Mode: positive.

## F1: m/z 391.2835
> m/z 119.083: 5 <C9H11+>
> m/z 121.101: 11 <C9H13+>
> m/z 131.083: 6 <C10H11+>
> m/z 133.100: 12 <C10H13+>
> m/z 135.118: 7
> m/z 147.115: 9 <C11H15+>
> m/z 149.132: 7 <C11H17+>
> m/z 159.115: 15 <C12H15+>
> m/z 161.131: 17 <C12H17+>
> m/z 173.130: 7 <C13H17+>
> m/z 175.148: 5 <C13H19+>
> m/z 187.149: 7 <C14H19+>
> m/z 195.138: 11 <C12H19O2+>
> m/z 254.198: 6
> m/z 273.182: 6 <C18H25O2+>
> m/z 319.244: 7
> m/z 337.252: 26 <C24H33O+>
> m/z 355.261: 100 <C24H35O2+>
> m/z 356.265: 19
> m/z 373.270: 84 <C24H37O3+>
> m/z 374.277: 24
> m/z 391.286: 7 <precursor>
Interpretation: Ion formula C24H39O4+; adduct and structure open. RT = 308 s

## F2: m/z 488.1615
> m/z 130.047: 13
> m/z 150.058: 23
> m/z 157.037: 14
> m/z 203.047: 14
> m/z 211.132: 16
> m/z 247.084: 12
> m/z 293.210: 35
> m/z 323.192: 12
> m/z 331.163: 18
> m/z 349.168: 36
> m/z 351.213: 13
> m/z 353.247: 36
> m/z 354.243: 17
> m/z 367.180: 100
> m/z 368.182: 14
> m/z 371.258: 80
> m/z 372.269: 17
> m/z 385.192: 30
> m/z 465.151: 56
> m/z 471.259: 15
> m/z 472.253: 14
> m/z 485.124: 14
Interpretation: No confident match or formula. RT = 281 s

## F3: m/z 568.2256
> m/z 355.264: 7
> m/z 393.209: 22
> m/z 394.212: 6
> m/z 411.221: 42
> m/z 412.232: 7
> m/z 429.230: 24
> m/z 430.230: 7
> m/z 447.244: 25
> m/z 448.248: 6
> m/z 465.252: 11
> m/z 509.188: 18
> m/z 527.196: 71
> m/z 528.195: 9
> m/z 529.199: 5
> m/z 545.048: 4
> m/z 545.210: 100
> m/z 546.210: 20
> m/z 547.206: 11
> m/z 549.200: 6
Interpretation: Unassigned. RT = 291 s

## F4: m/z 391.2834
> m/z 81.069: 5 <C6H9+>
> m/z 119.086: 7 <C9H11+>
> m/z 135.119: 5
> m/z 147.116: 6 <C11H15+>
> m/z 159.115: 12 <C12H15+>
> m/z 161.131: 8 <C12H17+>
> m/z 165.126: 7 <C11H17O+>
> m/z 173.133: 7 <C13H17+>
> m/z 193.121: 5 <C12H17O2+>
> m/z 199.147: 5 <C15H19+>
> m/z 207.135: 4 <C13H19O2+>
> m/z 213.165: 4
> m/z 254.205: 4
> m/z 337.251: 9 <C24H33O+>
> m/z 345.275: 5 <C23H37O2+>
> m/z 355.262: 100 <C24H35O2+>
> m/z 356.264: 19
> m/z 373.272: 89 <C24H37O3+>
> m/z 374.278: 15
> m/z 375.284: 5
> m/z 391.285: 5 <precursor>
Interpretation: Ion formula C24H39O4+; adduct and structure open. RT = 302 s

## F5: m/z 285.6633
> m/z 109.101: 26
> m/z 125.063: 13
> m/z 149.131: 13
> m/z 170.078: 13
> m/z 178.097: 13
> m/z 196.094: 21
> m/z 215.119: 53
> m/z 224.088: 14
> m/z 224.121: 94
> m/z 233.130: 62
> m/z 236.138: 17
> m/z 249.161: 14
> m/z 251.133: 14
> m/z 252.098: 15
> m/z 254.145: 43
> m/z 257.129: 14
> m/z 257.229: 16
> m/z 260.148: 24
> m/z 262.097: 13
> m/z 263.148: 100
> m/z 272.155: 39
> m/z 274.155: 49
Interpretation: No annotation. RT = 318 s

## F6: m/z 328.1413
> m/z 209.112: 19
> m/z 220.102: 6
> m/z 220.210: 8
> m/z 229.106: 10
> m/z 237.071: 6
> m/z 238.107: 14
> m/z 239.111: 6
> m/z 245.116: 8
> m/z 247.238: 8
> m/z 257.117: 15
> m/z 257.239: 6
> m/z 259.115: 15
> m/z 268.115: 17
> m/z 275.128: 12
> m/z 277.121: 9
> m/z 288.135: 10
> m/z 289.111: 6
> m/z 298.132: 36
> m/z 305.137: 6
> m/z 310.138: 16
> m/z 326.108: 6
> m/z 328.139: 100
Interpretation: Not annotated. RT = 338 s

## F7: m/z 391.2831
> m/z 123.082: 6
> m/z 131.085: 5
> m/z 135.115: 4
> m/z 145.100: 11
> m/z 159.117: 15
> m/z 161.133: 11
> m/z 173.131: 6
> m/z 177.127: 7
> m/z 215.176: 4
> m/z 254.206: 5
> m/z 337.249: 11 <C24H33O+>
> m/z 343.257: 9
> m/z 346.291: 6
> m/z 355.261: 100 <C24H35O2+>
> m/z 356.265: 21
> m/z 357.268: 6
> m/z 373.222: 6
> m/z 373.274: 85 <C24H37O3+>
> m/z 374.274: 22
> m/z 375.283: 6
> m/z 389.263: 7
> m/z 391.285: 9 <precursor>
Interpretation: Formula C24H38O4, ion [M+H]+. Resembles 3a,7k-chenodeoxy-cholic-acid (CC(CCC(=O)O)C1CCC2C3C(=O)CC4CC(O)CCC4(C)C3CCC12C) but not peak for peak; possibly an isomer. Alternative with the same formula: 12-Ketolithocholic acid (CC(CCC(=O)O)C1CCC2C3CCC4CC(O)CCC4(C)C3CC(=O)C12C). RT = 304 s

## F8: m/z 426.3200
> m/z 97.095: 5
> m/z 133.105: 5
> m/z 149.130: 6 <C11H17+>
> m/z 159.115: 9 <C12H15+>
> m/z 161.125: 9
> m/z 175.146: 6
> m/z 207.137: 10
> m/z 211.145: 7
> m/z 231.174: 6
> m/z 247.171: 6
> m/z 273.181: 5
> m/z 333.135: 5
> m/z 337.252: 5 <C24H33O+>
> m/z 355.261: 65 <C24H35O2+>
> m/z 356.264: 25
> m/z 357.269: 6
> m/z 373.272: 100 <C24H37O3+>
> m/z 374.271: 15 <C23H36NO3+>
> m/z 391.280: 12 <C24H39O4+>
> m/z 392.290: 5
> m/z 424.319: 5
> m/z 426.319: 39 <precursor>
Interpretation: [M+NH4]+ of C24H40O5. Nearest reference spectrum cholic acid, CC(CCC(=O)O)C1CCC2C3C(O)CC4CC(O)CCC4(C)C3CC(O)C12C; the fit is partial, so an isomer is as likely. RT = 338 s

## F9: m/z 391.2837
> m/z 109.100: 5 <C8H13+>
> m/z 135.114: 5
> m/z 147.116: 5 <C11H15+>
> m/z 159.116: 13 <C12H15+>
> m/z 161.131: 6 <C12H17+>
> m/z 173.129: 6
> m/z 193.119: 5 <C12H17O2+>
> m/z 337.248: 12 <C24H33O+>
> m/z 353.252: 6
> m/z 355.262: 80 <C24H35O2+>
> m/z 356.268: 11
> m/z 357.271: 5
> m/z 373.273: 100 <C24H37O3+>
> m/z 374.277: 22
> m/z 389.266: 10
> m/z 391.280: 9 <precursor>
Interpretation: Ion formula C24H39O4+; adduct and structure open. Class: Steroids and steroid derivatives. RT = 309 s

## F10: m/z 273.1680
> m/z 97.062: 16
> m/z 105.069: 10 <C8H9+>
> m/z 107.049: 29 <C7H7O+>
> m/z 117.074: 12
> m/z 135.115: 22 <C10H15+>
> m/z 145.099: 22 <C11H13+>
> m/z 152.031: 10
> m/z 153.123: 16
> m/z 157.000: 12
> m/z 163.108: 27
> m/z 173.092: 22
> m/z 181.122: 44 <C11H17O2+>
> m/z 191.104: 100 <C12H15O2+>
> m/z 209.115: 15 <C12H17O3+>
> m/z 209.153: 34 <C13H21O2+>
> m/z 223.112: 19
> m/z 227.127: 81 <C12H19O4+>
> m/z 229.144: 14 <C12H21O4+>
> m/z 237.146: 25 <C14H21O3+>
> m/z 238.154: 9
> m/z 255.159: 56 <C14H23O4+>
> m/z 256.156: 19
Interpretation: Ion C14H25O5+, likely [M+H]+ of C14H24O5; structure open. RT = 295 s

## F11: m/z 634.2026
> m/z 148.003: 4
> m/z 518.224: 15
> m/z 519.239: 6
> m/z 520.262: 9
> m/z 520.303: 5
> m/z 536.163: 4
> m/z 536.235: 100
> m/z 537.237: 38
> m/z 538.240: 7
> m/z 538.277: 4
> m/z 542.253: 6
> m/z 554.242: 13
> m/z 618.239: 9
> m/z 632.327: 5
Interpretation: Unassigned. RT = 262 s

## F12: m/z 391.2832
> m/z 95.085: 10 <C7H11+>
> m/z 107.084: 11 <C8H11+>
> m/z 133.102: 14 <C10H13+>
> m/z 145.100: 10 <C11H13+>
> m/z 147.116: 21 <C11H15+>
> m/z 159.117: 9 <C12H15+>
> m/z 161.134: 10
> m/z 193.124: 9
> m/z 195.133: 9
> m/z 201.146: 13 <C11H21O3+>
> m/z 205.124: 11
> m/z 207.138: 9 <C13H19O2+>
> m/z 211.134: 9 <C12H19O3+>
> m/z 239.166: 12
> m/z 245.151: 11 <C16H21O2+>
> m/z 337.247: 19
> m/z 355.263: 100 <C24H35O2+>
> m/z 356.263: 28
> m/z 357.167: 9
> m/z 373.272: 71 <C24H37O3+>
> m/z 374.276: 13
> m/z 391.279: 22 <precursor>
Interpretation: Ion formula C24H39O4+; adduct and structure open. RT = 291 s

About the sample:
Organism or sample type: Mus musculus
MS platform: maXis
Study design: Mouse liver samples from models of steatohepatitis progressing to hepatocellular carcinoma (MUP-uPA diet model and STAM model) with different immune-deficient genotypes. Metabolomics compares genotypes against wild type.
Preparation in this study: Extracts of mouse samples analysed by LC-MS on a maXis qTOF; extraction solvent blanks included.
Sample metadata: genotype: wild type; model: MUP-uPA
Project: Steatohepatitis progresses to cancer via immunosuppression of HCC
Keywords: HCC, NAFLD, NASH
